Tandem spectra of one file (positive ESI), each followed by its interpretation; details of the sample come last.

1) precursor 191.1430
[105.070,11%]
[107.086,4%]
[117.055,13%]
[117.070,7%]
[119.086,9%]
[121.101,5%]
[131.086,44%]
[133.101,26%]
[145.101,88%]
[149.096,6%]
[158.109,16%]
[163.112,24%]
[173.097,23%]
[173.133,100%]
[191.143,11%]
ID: Composition C13H19O+; not identified further. Retention time: 526 s.
Peak assignments: 105.070: C8H9+ (loss of C5H10O); 107.086: C8H11+ (loss of C5H8O); 117.070: C9H9+ (loss of C4H10O); 119.086: C9H11+ (loss of C4H8O); 121.101: C9H13+ (loss of C4H6O); 131.086: C10H11+ (loss of C3H8O); 133.101: C10H13+ (loss of C3H6O); 145.101: C11H13+ (loss of C2H6O); 149.096: C10H13O+ (loss of C3H6); 158.109: C12H14+•; 163.112: C11H15O+ (loss of C2H4); 173.133: C13H17+ (loss of H2O); 191.143: C13H19O+ precursor

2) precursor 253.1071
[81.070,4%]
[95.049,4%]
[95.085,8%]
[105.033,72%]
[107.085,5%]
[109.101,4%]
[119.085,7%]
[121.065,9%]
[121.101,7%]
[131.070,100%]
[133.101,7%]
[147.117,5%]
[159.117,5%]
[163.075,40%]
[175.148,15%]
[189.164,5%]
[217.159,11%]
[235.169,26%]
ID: Ion C13H17O5+, likely [M+H]+ of C13H16O5; structure open. Likely class: Benzene and substituted derivatives. Retention time: 527 s.
Peak assignments: 81.070: C6H9+; 95.049: C6H7O+; 95.085: C7H11+; 105.033: C7H5O+; 107.085: C8H11+; 109.101: C8H13+; 119.085: C9H11+; 121.065: C8H9O+; 121.101: C9H13+; 131.070: C6H11O3+; 133.101: C10H13+; 147.117: C11H15+; 163.075: C10H11O2+ (loss of C3H6O3)

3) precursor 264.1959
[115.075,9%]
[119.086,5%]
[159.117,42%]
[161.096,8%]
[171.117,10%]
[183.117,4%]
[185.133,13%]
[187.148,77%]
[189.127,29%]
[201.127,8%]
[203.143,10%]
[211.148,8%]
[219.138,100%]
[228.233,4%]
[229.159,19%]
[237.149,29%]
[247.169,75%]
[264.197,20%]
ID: Composition C16H26NO2+; not identified further. Retention time: 527 s.
Peak assignments: 115.075: C6H11O2+; 119.086: C9H11+; 159.117: C12H15+; 161.096: C11H13O+; 171.117: C13H15+ (loss of C3H11NO2); 183.117: C14H15+ (loss of C2H11NO2); 185.133: C14H17+ (loss of C2H9NO2); 187.148: C14H19+ (loss of C2H7NO2); 189.127: C13H17O+ (loss of C3H9NO); 201.127: C14H17O+ (loss of C2H9NO); 203.143: C14H19O+ (loss of C2H7NO); 211.148: C16H19+ (loss of 2 H2O + NH3); 219.138: C14H19O2+ (loss of C2H7N); 229.159: C16H21O+ (loss of H2O + NH3); 247.169: C16H23O2+ (loss of NH3); 264.197: C16H26NO2+ precursor

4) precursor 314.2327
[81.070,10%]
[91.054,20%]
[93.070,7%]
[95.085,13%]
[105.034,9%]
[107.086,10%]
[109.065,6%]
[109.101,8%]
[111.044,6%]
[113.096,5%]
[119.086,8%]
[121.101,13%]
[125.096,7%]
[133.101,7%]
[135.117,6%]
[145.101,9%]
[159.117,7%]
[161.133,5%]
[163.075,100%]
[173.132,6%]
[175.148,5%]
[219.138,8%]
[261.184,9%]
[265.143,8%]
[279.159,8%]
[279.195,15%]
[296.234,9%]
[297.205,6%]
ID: Ion C17H32NO4+, likely [M+NH4]+ of C17H28O4; structure open. Retention time: 528 s.
Peak assignments: 81.070: C6H9+; 91.054: C7H7+; 93.070: C7H9+; 95.085: C7H11+; 105.034: C7H5O+; 107.086: C8H11+; 109.065: C7H9O+; 109.101: C8H13+; 111.044: C6H7O2+; 113.096: C7H13O+; 119.086: C9H11+; 121.101: C9H13+; 125.096: C8H13O+; 133.101: C10H13+; 135.117: C10H15+; 145.101: C11H13+; 159.117: C12H15+; 161.133: C12H17+; 163.075: C10H11O2+; 219.138: C14H19O2+ (loss of C3H13NO2); 261.184: C17H25O2+ (loss of 2 H2O + NH3); 279.195: C17H27O3+ (loss of H2O + NH3)

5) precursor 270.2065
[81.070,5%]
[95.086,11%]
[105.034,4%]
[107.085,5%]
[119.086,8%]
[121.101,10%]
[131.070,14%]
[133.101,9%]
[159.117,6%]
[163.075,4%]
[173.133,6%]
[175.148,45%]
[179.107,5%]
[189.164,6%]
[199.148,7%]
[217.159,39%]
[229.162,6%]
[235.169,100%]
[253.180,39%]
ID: Ion C15H28NO3+, likely [M+NH4]+ of C15H24O3; structure open. Retention time: 530 s.
Peak assignments: 81.070: C6H9+; 95.086: C7H11+; 105.034: C7H5O+; 107.085: C8H11+; 119.086: C9H11+; 121.101: C9H13+; 131.070: C6H11O3+; 133.101: C10H13+; 159.117: C12H15+; 173.133: C13H17+ (loss of C2H11NO3); 175.148: C13H19+ (loss of C2H9NO3); 189.164: C14H21+ (loss of CH7NO3); 199.148: C15H19+ (loss of H9NO3); 217.159: C15H21O+ (loss of 2 H2O + NH3); 235.169: C15H23O2+ (loss of H2O + NH3); 253.180: C15H25O3+ (loss of NH3)

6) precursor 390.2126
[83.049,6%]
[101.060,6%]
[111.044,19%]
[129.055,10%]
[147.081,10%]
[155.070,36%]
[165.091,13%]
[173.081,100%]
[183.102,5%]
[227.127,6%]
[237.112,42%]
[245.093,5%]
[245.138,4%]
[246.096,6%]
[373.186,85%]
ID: Ion C18H32NO8+, likely [M+NH4]+ of C18H28O8; structure open. Retention time: 531 s.
Peak assignments: 83.049: C5H7O+; 101.060: C5H9O2+; 111.044: C6H7O2+; 129.055: C6H9O3+; 147.081: C10H11O+; 155.070: C8H11O3+; 165.091: C10H13O2+; 173.081: C8H13O4+; 183.102: C10H15O3+; 227.127: C12H19O4+; 245.138: C12H21O5+; 373.186: C18H29O8+ (loss of NH3)
Structure candidates for C18H28O8 [M+NH4]+, most likely first: O=C1CCCCC(=O)OCCOC(=O)CCCCC(=O)OCCCCO1 (in silico), p=0.11; not listed, p=0.89

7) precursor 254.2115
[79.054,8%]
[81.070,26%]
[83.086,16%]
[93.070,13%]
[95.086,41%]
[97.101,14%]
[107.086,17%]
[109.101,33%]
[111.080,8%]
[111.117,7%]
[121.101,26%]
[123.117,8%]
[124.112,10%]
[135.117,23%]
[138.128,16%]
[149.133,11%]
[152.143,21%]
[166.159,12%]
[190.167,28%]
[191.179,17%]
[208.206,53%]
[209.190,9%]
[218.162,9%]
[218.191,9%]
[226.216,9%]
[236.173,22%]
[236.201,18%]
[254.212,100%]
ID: Composition C15H28NO2+; not identified further. Retention time: 533 s.
Peak assignments: 79.054: C6H7+; 81.070: C6H9+; 83.086: C6H11+; 93.070: C7H9+; 95.086: C7H11+; 97.101: C7H13+; 107.086: C8H11+; 109.101: C8H13+; 111.080: C7H11O+; 111.117: C8H15+; 121.101: C9H13+; 123.117: C9H15+; 124.112: C8H14N+; 135.117: C10H15+; 138.128: C9H16N+; 149.133: C11H17+; 152.143: C10H18N+; 166.159: C11H20N+ (loss of C4H8O2); 191.179: C14H23+ (loss of CH5NO2); 208.206: C14H26N+ (loss of CH2O2); 209.190: C14H25O+ (loss of CH3NO); 218.191: C15H24N+ (loss of 2 H2O); 226.216: C14H28NO+ (loss of CO); 236.201: C15H26NO+ (loss of H2O); 254.212: C15H28NO2+ precursor

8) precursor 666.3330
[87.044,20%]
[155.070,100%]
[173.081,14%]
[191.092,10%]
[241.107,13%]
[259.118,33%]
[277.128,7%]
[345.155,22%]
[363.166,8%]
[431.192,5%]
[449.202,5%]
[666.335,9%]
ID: Ion C30H52NO15+, likely [M+NH4]+ of C30H48O15; structure open. Likely class: Carboxylic acids and derivatives. Retention time: 537 s.
Peak assignments: 87.044: C4H7O2+; 155.070: C8H11O3+; 173.081: C8H13O4+; 191.092: C8H15O5+; 241.107: C12H17O5+; 259.118: C12H19O6+; 277.128: C12H21O7+; 345.155: C16H25O8+; 363.166: C16H27O9+; 431.192: C20H31O10+; 449.202: C20H33O11+; 666.335: C30H52NO15+ precursor
Structure candidates for C30H48O15 [M+NH4]+, most likely first: CCOC(=O)CC(C)OC(=O)CC(C)OC(=O)CC(C)OC(=O)CC(C)OC(=O)CC(C)OC(=O)CC(C)OC(=O)CC(C)O (in silico), p=0.14; not listed, p=0.86

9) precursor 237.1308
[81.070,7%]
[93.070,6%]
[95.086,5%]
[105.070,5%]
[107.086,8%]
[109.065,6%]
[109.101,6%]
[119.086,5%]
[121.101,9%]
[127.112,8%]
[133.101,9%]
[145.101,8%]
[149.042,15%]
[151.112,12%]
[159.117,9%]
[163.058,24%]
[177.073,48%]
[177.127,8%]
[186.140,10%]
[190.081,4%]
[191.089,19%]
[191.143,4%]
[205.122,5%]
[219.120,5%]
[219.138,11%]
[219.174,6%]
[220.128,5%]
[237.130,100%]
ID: Composition C14H21OS+; not identified further. Retention time: 539 s.
Peak assignments: 81.070: C6H9+; 93.070: C7H9+; 95.086: C7H11+; 105.070: C8H9+; 107.086: C8H11+; 109.065: C7H9O+; 109.101: C8H13+; 119.086: C9H11+; 121.101: C9H13+; 127.112: C8H15O+; 133.101: C10H13+; 145.101: C11H13+ (loss of C3H8OS); 149.042: C9H9S+ (loss of C5H12O); 151.112: C10H15O+ (loss of C4H6S); 159.117: C12H15+ (loss of C2H6OS); 163.058: C10H11S+ (loss of C4H10O); 177.073: C11H13S+ (loss of C3H8O); 177.127: C12H17O+ (loss of C2H4S); 186.140: C14H18+•; 191.089: C12H15S+ (loss of C2H6O); 191.143: C13H19O+ (loss of CH2S); 219.120: C14H19S+ (loss of H2O); 220.128: C14H20S+•; 237.130: C14H21OS+ precursor

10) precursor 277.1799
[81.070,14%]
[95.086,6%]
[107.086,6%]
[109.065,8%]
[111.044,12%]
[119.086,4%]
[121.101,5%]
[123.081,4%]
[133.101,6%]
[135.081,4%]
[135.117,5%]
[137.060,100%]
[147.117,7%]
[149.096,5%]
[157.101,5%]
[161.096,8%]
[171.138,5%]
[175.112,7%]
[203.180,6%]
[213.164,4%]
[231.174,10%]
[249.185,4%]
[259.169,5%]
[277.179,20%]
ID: Composition C17H25O3+; not identified further. Retention time: 540 s.
Peak assignments: 81.070: C6H9+; 95.086: C7H11+; 107.086: C8H11+; 109.065: C7H9O+; 111.044: C6H7O2+; 119.086: C9H11+; 121.101: C9H13+; 123.081: C8H11O+; 133.101: C10H13+; 135.081: C9H11O+; 135.117: C10H15+; 137.060: C8H9O2+; 147.117: C11H15+; 149.096: C10H13O+; 157.101: C12H13+; 161.096: C11H13O+; 171.138: C10H19O2+; 175.112: C12H15O+; 203.180: C15H23+ (loss of C2H2O3); 213.164: C16H21+ (loss of CH2O2 + H2O); 231.174: C16H23O+ (loss of CH2O2); 249.185: C16H25O2+ (loss of CO); 259.169: C17H23O2+ (loss of H2O); 277.179: C17H25O3+ precursor

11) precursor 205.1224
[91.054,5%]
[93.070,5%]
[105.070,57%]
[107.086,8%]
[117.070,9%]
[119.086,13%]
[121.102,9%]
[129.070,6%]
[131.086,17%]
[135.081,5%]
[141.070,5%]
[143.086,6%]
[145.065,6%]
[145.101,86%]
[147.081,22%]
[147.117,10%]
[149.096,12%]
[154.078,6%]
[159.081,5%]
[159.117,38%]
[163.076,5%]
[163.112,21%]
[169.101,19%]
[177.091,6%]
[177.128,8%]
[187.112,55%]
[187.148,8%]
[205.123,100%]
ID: Composition C13H17O2+; not identified further. Retention time: 541 s.
Peak assignments: 91.054: C7H7+; 93.070: C7H9+; 105.070: C8H9+; 107.086: C8H11+ (loss of C5H6O2); 117.070: C9H9+ (loss of C4H8O2); 119.086: C9H11+ (loss of C4H6O2); 121.102: C9H13+ (loss of C4H4O2); 129.070: C10H9+ (loss of C3H8O2); 131.086: C10H11+ (loss of C3H6O2); 135.081: C9H11O+ (loss of C4H6O); 141.070: C11H9+ (loss of C2H8O2); 143.086: C11H11+ (loss of C2H6O2); 145.065: C10H9O+ (loss of C3H8O); 145.101: C11H13+ (loss of C2H4O2); 147.081: C10H11O+ (loss of C3H6O); 147.117: C11H15+ (loss of C2H2O2); 149.096: C10H13O+ (loss of C3H4O); 159.081: C11H11O+ (loss of C2H6O); 159.117: C12H15+ (loss of CH2O2); 163.076: C10H11O2+ (loss of C3H6); 163.112: C11H15O+ (loss of C2H2O); 169.101: C13H13+ (loss of 2 H2O); 177.091: C11H13O2+ (loss of C2H4); 177.128: C12H17O+ (loss of CO); 187.112: C13H15O+ (loss of H2O); 205.123: C13H17O2+ precursor

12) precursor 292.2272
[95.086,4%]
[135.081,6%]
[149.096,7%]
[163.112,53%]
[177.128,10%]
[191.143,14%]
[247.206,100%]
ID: Composition C18H30NO2+; not identified further. Retention time: 541 s.
Peak assignments: 95.086: C7H11+; 135.081: C9H11O+; 149.096: C10H13O+; 163.112: C11H15O+; 177.128: C12H17O+; 191.143: C13H19O+; 247.206: C17H27O+ (loss of CH3NO)

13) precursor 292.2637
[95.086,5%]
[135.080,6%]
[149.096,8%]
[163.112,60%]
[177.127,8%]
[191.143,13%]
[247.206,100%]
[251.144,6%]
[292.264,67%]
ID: Composition C19H34NO+; not identified further. Likely class: Benzene and substituted derivatives. Retention time: 542 s.
Peak assignments: 95.086: C7H11+; 135.080: C9H11O+; 149.096: C10H13O+; 163.112: C11H15O+; 177.127: C12H17O+; 191.143: C13H19O+; 247.206: C17H27O+ (loss of C2H7N); 292.264: C19H34NO+ precursor

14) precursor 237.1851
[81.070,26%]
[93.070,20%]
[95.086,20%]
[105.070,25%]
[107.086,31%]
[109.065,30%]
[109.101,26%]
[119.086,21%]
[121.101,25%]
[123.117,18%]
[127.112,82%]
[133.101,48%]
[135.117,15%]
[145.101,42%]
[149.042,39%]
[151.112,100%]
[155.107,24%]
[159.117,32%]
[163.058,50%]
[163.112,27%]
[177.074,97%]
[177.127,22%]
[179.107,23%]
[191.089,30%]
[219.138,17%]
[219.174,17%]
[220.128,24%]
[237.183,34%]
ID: Ion C15H25O2+, likely [M+H]+ of C15H24O2; structure open. Retention time: 543 s.
Peak assignments: 81.070: C6H9+; 93.070: C7H9+; 95.086: C7H11+; 105.070: C8H9+; 107.086: C8H11+; 109.065: C7H9O+; 109.101: C8H13+; 119.086: C9H11+; 121.101: C9H13+; 123.117: C9H15+; 127.112: C8H15O+; 133.101: C10H13+; 135.117: C10H15+; 151.112: C10H15O+ (loss of C5H10O); 155.107: C9H15O2+ (loss of C6H10); 159.117: C12H15+ (loss of C3H10O2); 163.112: C11H15O+ (loss of C4H10O); 177.127: C12H17O+ (loss of C3H8O); 179.107: C11H15O2+ (loss of C4H10); 219.174: C15H23O+ (loss of H2O); 237.183: C15H25O2+ precursor

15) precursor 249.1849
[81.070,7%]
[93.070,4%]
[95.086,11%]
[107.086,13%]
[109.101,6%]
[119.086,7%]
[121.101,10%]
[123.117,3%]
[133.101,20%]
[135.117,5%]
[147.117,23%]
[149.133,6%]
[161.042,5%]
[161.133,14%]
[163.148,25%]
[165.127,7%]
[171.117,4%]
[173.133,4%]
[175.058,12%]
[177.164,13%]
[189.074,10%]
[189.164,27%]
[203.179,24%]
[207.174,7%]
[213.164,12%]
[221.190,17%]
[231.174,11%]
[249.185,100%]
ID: Composition C16H25O2+; not identified further. Retention time: 545 s.
Peak assignments: 81.070: C6H9+; 93.070: C7H9+; 95.086: C7H11+; 107.086: C8H11+; 109.101: C8H13+; 119.086: C9H11+; 121.101: C9H13+; 123.117: C9H15+; 133.101: C10H13+; 135.117: C10H15+; 147.117: C11H15+; 149.133: C11H17+; 161.133: C12H17+ (loss of C4H8O2); 163.148: C12H19+ (loss of C4H6O2); 165.127: C11H17O+ (loss of C5H8O); 171.117: C13H15+ (loss of C3H10O2); 173.133: C13H17+ (loss of C3H8O2); 177.164: C13H21+ (loss of C3H4O2); 189.164: C14H21+ (loss of C2H4O2); 203.179: C15H23+ (loss of CH2O2); 207.174: C14H23O+ (loss of C2H2O); 213.164: C16H21+ (loss of 2 H2O); 221.190: C15H25O+ (loss of CO); 231.174: C16H23O+ (loss of H2O); 249.185: C16H25O2+ precursor

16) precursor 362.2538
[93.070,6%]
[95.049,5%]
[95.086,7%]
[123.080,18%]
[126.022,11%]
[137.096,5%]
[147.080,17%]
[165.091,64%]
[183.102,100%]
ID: Ion C18H36NO6+, likely [M+NH4]+ of C18H32O6; structure open. Retention time: 546 s.
Peak assignments: 93.070: C7H9+; 95.049: C6H7O+; 95.086: C7H11+; 123.080: C8H11O+; 137.096: C9H13O+; 147.080: C10H11O+; 165.091: C10H13O2+; 183.102: C10H15O3+

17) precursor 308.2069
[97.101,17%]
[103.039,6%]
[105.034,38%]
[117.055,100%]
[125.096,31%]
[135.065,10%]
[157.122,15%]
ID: Ion C14H30NO6+, likely [M+NH4]+ of C14H26O6; structure open. Retention time: 548 s.
Peak assignments: 97.101: C7H13+; 103.039: C4H7O3+; 105.034: C7H5O+; 117.055: C5H9O3+; 125.096: C8H13O+; 135.065: C5H11O4+; 157.122: C9H17O2+

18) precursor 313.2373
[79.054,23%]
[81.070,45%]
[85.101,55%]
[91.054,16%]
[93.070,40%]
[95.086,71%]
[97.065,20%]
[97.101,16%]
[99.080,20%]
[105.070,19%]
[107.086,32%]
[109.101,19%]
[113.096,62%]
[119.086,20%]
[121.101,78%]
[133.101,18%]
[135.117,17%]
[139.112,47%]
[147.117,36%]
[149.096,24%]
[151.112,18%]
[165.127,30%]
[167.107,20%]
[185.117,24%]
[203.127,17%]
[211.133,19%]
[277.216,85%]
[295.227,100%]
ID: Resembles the [M+H-H2O]+ spectrum of FA 18:2;O3 (m/z 311.2217); the precursor differs by +H2. That gives C18H33O4+. The link is tentative. Retention time: 549 s.
Peak assignments: 79.054: C6H7+; 81.070: C6H9+; 85.101: C6H13+; 91.054: C7H7+; 93.070: C7H9+; 95.086: C7H11+; 97.065: C6H9O+; 97.101: C7H13+; 99.080: C6H11O+; 105.070: C8H9+; 107.086: C8H11+; 109.101: C8H13+; 113.096: C7H13O+; 119.086: C9H11+; 121.101: C9H13+; 133.101: C10H13+; 135.117: C10H15+; 139.112: C9H15O+; 147.117: C11H15+; 149.096: C10H13O+; 151.112: C10H15O+; 165.127: C11H17O+; 277.216: C18H29O2+ (loss of 2 H2O); 295.227: C18H31O3+ (loss of H2O)

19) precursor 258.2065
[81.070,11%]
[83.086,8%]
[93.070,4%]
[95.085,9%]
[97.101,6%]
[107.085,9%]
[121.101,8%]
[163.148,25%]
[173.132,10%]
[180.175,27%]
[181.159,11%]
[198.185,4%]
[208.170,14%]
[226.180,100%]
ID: Composition C14H28NO3+; not identified further. Retention time: 550 s.
Peak assignments: 81.070: C6H9+; 83.086: C6H11+; 93.070: C7H9+; 95.085: C7H11+; 97.101: C7H13+; 107.085: C8H11+; 121.101: C9H13+; 163.148: C12H19+ (loss of C2H9NO3); 173.132: C13H17+ (loss of CH11NO3); 180.175: C12H22N+ (loss of C2H6O3); 181.159: C12H21O+ (loss of C2H7NO2); 198.185: C12H24NO+ (loss of C2H4O2); 208.170: C13H22NO+ (loss of CH6O2); 226.180: C13H24NO2+ (loss of CH4O)

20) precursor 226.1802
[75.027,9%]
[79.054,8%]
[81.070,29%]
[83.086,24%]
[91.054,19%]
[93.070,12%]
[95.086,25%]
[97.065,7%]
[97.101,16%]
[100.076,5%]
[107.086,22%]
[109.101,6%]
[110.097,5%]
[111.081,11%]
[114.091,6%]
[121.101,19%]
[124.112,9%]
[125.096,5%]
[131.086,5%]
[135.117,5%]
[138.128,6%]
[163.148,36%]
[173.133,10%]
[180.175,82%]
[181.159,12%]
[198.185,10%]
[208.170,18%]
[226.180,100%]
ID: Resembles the [M+H-H2O]+ spectrum of Brassylic acid (O=C(O)CCCCCCCCCCCC(=O)O, m/z 227.1642); the precursor differs by +HN -O. Ion formula C13H24NO2+. Probably O replaced by NH (such as acid to amide); the site is not known. The formula is firmer than the structure. Co-elutes with scan 19, which gives this ion as a fragment: possibly formed in the source. Retention time: 550 s.
Peak assignments: 79.054: C6H7+; 81.070: C6H9+; 83.086: C6H11+; 91.054: C7H7+; 93.070: C7H9+; 95.086: C7H11+; 97.065: C6H9O+; 97.101: C7H13+; 100.076: C5H10NO+; 107.086: C8H11+; 109.101: C8H13+; 110.097: C7H12N+; 111.081: C7H11O+; 114.091: C6H12NO+; 121.101: C9H13+; 124.112: C8H14N+; 125.096: C8H13O+; 131.086: C10H11+ (loss of C3H13NO2); 135.117: C10H15+ (loss of C3H9NO2); 138.128: C9H16N+ (loss of C4H8O2); 163.148: C12H19+ (loss of CH5NO2); 173.133: C13H17+ (loss of 2 H2O + NH3); 180.175: C12H22N+ (loss of CH2O2); 181.159: C12H21O+ (loss of CH3NO); 208.170: C13H22NO+ (loss of H2O); 226.180: C13H24NO2+ precursor

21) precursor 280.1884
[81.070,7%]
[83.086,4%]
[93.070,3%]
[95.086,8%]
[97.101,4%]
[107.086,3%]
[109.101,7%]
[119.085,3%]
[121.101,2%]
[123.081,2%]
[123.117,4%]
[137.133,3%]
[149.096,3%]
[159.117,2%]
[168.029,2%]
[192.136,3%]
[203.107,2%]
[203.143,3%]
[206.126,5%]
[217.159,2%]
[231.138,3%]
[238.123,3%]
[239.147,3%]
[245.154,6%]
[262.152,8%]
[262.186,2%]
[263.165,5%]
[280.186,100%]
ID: Composition C14H27NNaO3+; not identified further. This ion alone may not settle the call. Retention time: 552 s.
Peak assignments: 81.070: C6H9+; 83.086: C6H11+; 93.070: C7H9+; 95.086: C7H11+; 97.101: C7H13+; 107.086: C8H11+; 109.101: C8H13+; 119.085: C9H11+; 121.101: C9H13+; 123.081: C8H11O+; 123.117: C9H15+; 137.133: C10H17+; 149.096: C10H13O+; 159.117: C12H15+; 192.136: C10H19NNaO+ (loss of C4H8O2); 203.143: C14H19O+ (loss of H8NNaO2); 280.186: C14H27NNaO3+ precursor

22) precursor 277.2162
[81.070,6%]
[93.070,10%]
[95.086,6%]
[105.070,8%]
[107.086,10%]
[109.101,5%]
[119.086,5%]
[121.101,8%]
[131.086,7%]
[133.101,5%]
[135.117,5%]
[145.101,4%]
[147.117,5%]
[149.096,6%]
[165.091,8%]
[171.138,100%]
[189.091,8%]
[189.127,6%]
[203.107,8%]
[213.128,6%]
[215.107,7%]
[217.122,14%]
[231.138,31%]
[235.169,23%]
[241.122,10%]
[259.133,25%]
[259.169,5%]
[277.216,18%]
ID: Composition C18H29O2+; not identified further. Retention time: 552 s.
Peak assignments: 81.070: C6H9+; 93.070: C7H9+; 95.086: C7H11+; 105.070: C8H9+; 107.086: C8H11+; 109.101: C8H13+; 119.086: C9H11+; 121.101: C9H13+; 131.086: C10H11+; 133.101: C10H13+; 135.117: C10H15+; 145.101: C11H13+; 147.117: C11H15+; 149.096: C10H13O+; 165.091: C10H13O2+; 171.138: C10H19O2+; 189.127: C13H17O+ (loss of C5H12O); 235.169: C15H23O2+ (loss of C3H6); 277.216: C18H29O2+ precursor

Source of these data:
Source given for the study: environmental samples
Instrument: Q Exactive
Study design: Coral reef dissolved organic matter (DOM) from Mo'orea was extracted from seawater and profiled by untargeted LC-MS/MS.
Material: seawater DOM (PPL extract)
Setting: coral reef, Mo'orea
Method: Q Exactive LC-MS/MS, PPL extract
Study: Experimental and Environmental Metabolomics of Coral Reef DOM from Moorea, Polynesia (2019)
